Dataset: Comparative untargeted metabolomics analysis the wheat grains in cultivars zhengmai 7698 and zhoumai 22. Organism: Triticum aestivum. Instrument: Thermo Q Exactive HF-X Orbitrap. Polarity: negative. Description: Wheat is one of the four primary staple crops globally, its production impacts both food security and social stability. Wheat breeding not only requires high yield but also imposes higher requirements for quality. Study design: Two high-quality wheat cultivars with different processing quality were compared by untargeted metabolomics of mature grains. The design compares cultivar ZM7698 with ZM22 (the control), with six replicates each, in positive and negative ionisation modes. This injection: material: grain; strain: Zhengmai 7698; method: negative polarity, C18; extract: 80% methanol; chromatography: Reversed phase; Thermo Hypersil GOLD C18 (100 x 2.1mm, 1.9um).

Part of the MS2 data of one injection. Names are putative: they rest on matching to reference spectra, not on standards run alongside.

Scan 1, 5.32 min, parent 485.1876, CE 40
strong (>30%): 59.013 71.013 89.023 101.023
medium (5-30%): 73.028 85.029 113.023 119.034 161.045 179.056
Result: The ion is C19H33O14-. Confidence 0.99.

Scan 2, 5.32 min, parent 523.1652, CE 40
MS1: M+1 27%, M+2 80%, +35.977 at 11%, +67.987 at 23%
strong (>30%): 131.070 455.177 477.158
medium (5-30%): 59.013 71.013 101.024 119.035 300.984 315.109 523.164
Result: The ion is C21H31O15-. Another ion of the same compound would help confirm this. Confidence 0.90.

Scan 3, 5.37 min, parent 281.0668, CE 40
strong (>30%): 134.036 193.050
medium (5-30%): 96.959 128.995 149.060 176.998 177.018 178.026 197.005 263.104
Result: The ion is C13H13O7-. Confidence 1.00.

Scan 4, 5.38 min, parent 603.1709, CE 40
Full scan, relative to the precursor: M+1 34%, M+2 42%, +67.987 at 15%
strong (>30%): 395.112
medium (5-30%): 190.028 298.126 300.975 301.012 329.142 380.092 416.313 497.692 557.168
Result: The ion is C27H32NaO14-. Another ion of the same compound would help confirm this. Confidence 0.92.

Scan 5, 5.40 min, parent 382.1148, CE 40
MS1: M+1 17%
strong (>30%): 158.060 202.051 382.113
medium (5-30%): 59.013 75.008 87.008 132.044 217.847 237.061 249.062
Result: Ion C17H20NO9-, likely [M-H]- of C17H21NO9; structure open. Confidence 0.99.
Candidates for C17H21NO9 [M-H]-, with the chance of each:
  O=C(O)C(Cc1c[nH]c2ccc(O)cc12)OC1OC(CO)C(O)C(O)C1O (in silico): 9%
  O=C(O)C(CC1C(=O)Nc2ccccc21)OC1OC(CO)C(O)C(O)C1O (in silico): 3%
  other: 88%

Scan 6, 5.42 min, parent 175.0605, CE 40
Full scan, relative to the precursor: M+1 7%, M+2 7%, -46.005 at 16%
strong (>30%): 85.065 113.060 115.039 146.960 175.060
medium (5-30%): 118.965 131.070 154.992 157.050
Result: The ion is C7H11O5-. Confidence 1.00.

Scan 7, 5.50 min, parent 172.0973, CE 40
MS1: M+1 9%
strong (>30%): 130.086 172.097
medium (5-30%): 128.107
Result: Ion C8H14NO3-, likely [M-H]- of C8H15NO3; structure open. Class: Carboxylic acids and derivatives. Confidence 1.00.
Candidates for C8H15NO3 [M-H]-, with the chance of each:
  N-acetyl-l-leucine, CC(=O)NC(CC(C)C)C(=O)O: 31%
  N-Acetyl-allo-isoleucine, CCC(C)C(NC(C)=O)C(=O)O: 7%
  N-acetyl-d-norleucine, CCCCC(NC(C)=O)C(=O)O: 4%
  other: 58%

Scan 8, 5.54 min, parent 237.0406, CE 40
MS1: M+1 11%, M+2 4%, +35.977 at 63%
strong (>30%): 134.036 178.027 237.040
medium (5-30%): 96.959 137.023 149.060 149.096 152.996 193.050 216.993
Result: Ion C11H9O6-, likely [M-H]- of C11H10O6; structure open. Confidence 1.00.

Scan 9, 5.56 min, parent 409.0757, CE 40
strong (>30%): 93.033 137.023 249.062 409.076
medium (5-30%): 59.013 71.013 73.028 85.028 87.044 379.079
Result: The ion is C16H18NaO11-. Another ion of the same compound would help confirm this. Confidence 0.97.

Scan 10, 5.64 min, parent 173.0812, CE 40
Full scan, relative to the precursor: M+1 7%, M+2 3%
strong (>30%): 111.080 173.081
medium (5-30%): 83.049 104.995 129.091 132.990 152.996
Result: Ion C8H13O4-, likely [M-H]- of C8H14O4; structure open. Class: Fatty Acyls. Confidence 0.99.
Candidates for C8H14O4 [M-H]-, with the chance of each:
  Suberic acid, O=C(O)CCCCCCC(=O)O: 43%
  other: 57%

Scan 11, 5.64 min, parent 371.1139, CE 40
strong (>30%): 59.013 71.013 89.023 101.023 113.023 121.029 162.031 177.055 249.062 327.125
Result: The ion is C20H19O7-. Another ion of the same compound would help confirm this. Confidence 0.90.

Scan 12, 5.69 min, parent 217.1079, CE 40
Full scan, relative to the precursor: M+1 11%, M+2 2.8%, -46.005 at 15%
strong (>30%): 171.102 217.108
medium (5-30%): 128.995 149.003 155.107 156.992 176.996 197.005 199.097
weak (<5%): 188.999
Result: The ion is C10H17O5-. Confidence 0.93.

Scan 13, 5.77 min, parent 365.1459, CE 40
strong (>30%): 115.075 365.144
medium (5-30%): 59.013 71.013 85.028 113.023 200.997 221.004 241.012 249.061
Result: The ion is C15H25O10-. Confidence 0.91.

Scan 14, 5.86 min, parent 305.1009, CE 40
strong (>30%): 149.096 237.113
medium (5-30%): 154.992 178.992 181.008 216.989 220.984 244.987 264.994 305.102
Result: Ion C14H18NaO6-, likely [M-H+HCOONa]- of C13H18O4; structure open. Another ion of the same compound would help confirm this. Confidence 0.92.

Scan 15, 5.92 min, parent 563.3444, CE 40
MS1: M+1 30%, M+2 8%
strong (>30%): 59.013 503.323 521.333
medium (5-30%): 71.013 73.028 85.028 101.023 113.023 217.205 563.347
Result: The ion is C28H51O11-. Confidence 0.98.

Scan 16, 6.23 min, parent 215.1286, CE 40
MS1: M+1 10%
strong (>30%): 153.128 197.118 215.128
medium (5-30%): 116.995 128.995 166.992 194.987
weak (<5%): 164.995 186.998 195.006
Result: Ion C11H19O4-, likely [M-H]- of C11H20O4; structure open. Class: Fatty Acyls. Confidence 1.00.
Candidates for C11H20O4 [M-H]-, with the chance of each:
  Undecanedioic acid, O=C(O)CCCCCCCCCC(=O)O: 29%
  other: 71%

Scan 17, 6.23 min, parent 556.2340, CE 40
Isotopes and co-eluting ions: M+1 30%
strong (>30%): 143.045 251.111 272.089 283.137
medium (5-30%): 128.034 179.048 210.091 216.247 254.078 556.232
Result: The ion is C25H38N3O9S-. Class: Carboxylic acids and derivatives. Confidence 0.97.

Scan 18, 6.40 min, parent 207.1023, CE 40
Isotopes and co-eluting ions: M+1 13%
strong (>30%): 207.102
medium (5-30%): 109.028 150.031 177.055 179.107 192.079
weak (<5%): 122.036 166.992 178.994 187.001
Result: Ion C12H15O3-, likely [M-H]- of C12H16O3; structure open. Confidence 0.95.
Candidates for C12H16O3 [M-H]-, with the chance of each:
  3-hydroxy-2-methyl-5-pentylcyclohexa-2,5-diene-1,4-dione, CCCCCC1=CC(=O)C(C)=C(O)C1=O: 24%
  CCC(C)CC(=O)c1cc(O)ccc1O (in silico): 4%
  other: 72%

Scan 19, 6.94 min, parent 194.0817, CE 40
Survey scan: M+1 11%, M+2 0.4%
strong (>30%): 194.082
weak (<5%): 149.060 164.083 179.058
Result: Ion C10H12NO3-, likely [M-H]- of C10H13NO3; structure open. Confidence 0.99.
Candidates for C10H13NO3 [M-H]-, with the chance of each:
  2-tert-butyl-4-nitrophenol, CC(C)(C)c1cc([N+](=O)[O-])ccc1O: 15%
  other: 85%

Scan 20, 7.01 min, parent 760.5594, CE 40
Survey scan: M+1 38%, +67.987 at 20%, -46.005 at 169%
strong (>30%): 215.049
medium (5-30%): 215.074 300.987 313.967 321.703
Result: The ion is C41H78NO11-. Another ion of the same compound would help confirm this. Confidence 0.91.

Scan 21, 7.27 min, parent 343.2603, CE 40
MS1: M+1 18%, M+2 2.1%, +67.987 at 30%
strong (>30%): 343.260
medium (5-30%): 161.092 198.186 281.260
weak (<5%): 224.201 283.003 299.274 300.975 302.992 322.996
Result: Ion C18H35N2O4-, likely [M-H]- of C18H36N2O4; structure open. Class: Carboxylic acids and derivatives. Confidence 0.99.
Candidates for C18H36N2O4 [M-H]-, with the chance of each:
  CCCCCCCCCCCC(=O)NCCN(CCO)CC(=O)O: 46%
  other: 54%

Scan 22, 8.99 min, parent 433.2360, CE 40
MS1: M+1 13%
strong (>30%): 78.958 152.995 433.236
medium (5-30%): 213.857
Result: The ion is C21H38O7P-. Class: Glycerophospholipids. Confidence 1.00.

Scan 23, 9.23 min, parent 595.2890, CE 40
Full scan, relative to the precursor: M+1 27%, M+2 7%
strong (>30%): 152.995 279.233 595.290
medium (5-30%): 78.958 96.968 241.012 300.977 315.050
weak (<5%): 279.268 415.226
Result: [M-H]- of LPI 18:2, C27H49O12P; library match, given at the level the spectrum supports.

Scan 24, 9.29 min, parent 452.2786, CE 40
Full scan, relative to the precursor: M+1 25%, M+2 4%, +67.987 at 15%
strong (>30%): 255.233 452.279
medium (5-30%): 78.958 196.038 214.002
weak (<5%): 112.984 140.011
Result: Lipid LPE 16:0 (C21H44NO7P, [M-H]-), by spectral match. Branching and the place of the chain on the backbone are not determined.

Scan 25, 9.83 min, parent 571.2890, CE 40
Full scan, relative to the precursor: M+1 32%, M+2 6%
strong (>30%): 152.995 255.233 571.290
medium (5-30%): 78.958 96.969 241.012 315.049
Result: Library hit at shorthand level: LPI 16:0 | C25H49O12P | [M-H]-.

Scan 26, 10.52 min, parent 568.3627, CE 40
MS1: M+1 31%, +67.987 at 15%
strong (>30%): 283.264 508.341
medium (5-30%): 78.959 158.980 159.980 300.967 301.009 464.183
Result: Level 3: LPC 18:0 | C26H54NO7P | [M+HCOO]-.

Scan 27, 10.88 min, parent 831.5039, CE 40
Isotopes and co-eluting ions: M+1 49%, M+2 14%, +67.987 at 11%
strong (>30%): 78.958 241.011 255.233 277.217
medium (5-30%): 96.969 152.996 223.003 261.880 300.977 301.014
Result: PI 16:0_18:3, C43H77O13P, [M-H]-; phosphatidylinositol by its class-specific fragments.
